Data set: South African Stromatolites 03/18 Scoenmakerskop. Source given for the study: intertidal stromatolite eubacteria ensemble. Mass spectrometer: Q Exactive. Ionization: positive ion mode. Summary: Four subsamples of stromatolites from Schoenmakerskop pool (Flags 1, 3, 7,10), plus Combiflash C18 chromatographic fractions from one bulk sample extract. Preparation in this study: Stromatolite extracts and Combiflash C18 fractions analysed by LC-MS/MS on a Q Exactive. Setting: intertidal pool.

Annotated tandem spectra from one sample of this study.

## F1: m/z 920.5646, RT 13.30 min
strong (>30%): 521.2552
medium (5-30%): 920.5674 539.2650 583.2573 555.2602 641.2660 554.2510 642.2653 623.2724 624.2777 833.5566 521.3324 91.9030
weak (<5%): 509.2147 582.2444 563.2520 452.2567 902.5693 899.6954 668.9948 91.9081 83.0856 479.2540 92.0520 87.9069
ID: No confident match or formula.

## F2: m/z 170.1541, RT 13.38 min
strong (>30%): 128.1434 [C8H18N+ loss of C2H2O] 170.1540 [C10H20NO+ precursor]
medium (5-30%): 111.1169 [C8H15+ loss of C2H5NO]
ID: Ion C10H20NO+, likely [M+H]+ of C10H19NO; structure open. (p = 0.92)

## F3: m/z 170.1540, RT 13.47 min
strong (>30%): 128.1434 [C8H18N+ loss of C2H2O] 170.1541 [C10H20NO+ precursor]
medium (5-30%): 111.1169 [C8H15+ loss of C2H5NO]
ID: Ion C10H20NO+, likely [M+H]+ of C10H19NO; structure open. (p = 0.92)

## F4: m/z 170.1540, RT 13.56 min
strong (>30%): 128.1434 [C8H18N+ loss of C2H2O] 170.1540 [C10H20NO+ precursor]
medium (5-30%): 111.1169 [C8H15+ loss of C2H5NO]
ID: Ion C10H20NO+, likely [M+H]+ of C10H19NO; structure open. (p = 0.92)

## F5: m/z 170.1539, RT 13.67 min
strong (>30%): 128.1434 [C8H18N+ loss of C2H2O] 170.1540 [C10H20NO+ precursor]
medium (5-30%): 111.1169 [C8H15+ loss of C2H5NO]
ID: Ion C10H20NO+, likely [M+H]+ of C10H19NO; structure open. (p = 0.92)
